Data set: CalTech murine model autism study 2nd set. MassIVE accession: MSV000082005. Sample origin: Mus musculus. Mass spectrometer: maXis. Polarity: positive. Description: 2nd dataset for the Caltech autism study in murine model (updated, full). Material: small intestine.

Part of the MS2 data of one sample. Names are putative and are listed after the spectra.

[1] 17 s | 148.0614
148.060 999 precursor
84.045 422 C4H6NO+ loss of CH2O2 + H2O
130.050 392 C5H8NO3+ loss of H2O
102.055 307 C4H8NO2+ loss of CH2O2
85.026 51
133.035 35
104.057 33
131.034 29 C5H7O4+ loss of NH3
131.974 22
85.047 14
[2] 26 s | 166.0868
120.081 999 C8H10N+ loss of CH2O2
143.999 172
121.086 150
163.953 93
122.075 44
[3] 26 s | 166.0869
166.087 999 precursor
120.082 807 C8H10N+ loss of CH2O2
125.986 169
162.008 166
84.959 155
118.943 85
149.059 76 C9H9O2+ loss of NH3
158.976 76
141.022 62
143.975 54
145.000 51
143.995 45
102.969 34
[4] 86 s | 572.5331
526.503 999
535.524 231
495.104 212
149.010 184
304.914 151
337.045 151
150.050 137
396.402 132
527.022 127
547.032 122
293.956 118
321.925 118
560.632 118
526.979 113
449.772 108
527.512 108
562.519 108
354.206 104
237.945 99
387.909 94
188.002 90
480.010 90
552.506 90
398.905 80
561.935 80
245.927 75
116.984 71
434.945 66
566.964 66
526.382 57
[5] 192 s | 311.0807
311.083 999 precursor
156.076 825 C6H10N3O2+ loss of C6H5NO2S
156.012 368 C6H6NO2S+ loss of C6H9N3O2
127.053 191
230.173 127
173.055 108 C6H9N2O4+ loss of C6H6N2S
245.099 108
275.050 69
133.014 66
156.102 61
195.148 61
307.095 61
193.037 58
249.935 58
174.060 55 C7H12NO2S+ loss of C5H3N3O2
157.996 53
274.091 53
246.113 50
92.050 44 C6H6N+
280.973 44
287.010 44
237.020 39
293.081 33
127.128 30

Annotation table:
1 (148.0614): Putatively glutamic acid (C5H9NO4, [M+H]+): NC(CCC(=O)O)C(=O)O. Class: Organic acids and derivatives > Carboxylic acids and derivatives.
2 (166.0868): Likely formula C9H11NO2 ([M+H]+, ion C9H12NO2+).
Possible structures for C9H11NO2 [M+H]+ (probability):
- 0.27 Phenylalanine, NC(Cc1ccccc1)C(=O)O
- 0.73 other
3 (166.0869): [M+H]+ of C9H11NO2: Phenylalanine, NC(Cc1ccccc1)C(=O)O, or an isomer much like it. Class: Carboxylic acids and derivatives. (p = 0.96).
Possible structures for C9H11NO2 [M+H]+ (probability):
- 0.48 Phenylalanine, NC(Cc1ccccc1)C(=O)O
- 0.52 other
4 (572.5331): Not annotated.
5 (311.0807): [M+H]+ of C12H14N4O4S: Sulfadimethoxine, COc1cc(NS(=O)(=O)c2ccc(N)cc2)nc(OC)n1, or an isomer much like it. Class: Benzene and substituted derivatives. (p = 1.00).
Possible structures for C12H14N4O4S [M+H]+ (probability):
- 0.33 Sulfadimethoxine, COc1cc(NS(=O)(=O)c2ccc(N)cc2)nc(OC)n1
- 0.10 Sulfadoxine, COc1ncnc(NS(=O)(=O)c2ccc(N)cc2)c1OC
- 0.04 sulphamoprine, COc1cc(OC)nc(NS(=O)(=O)c2ccc(N)cc2)n1
- 0.53 other
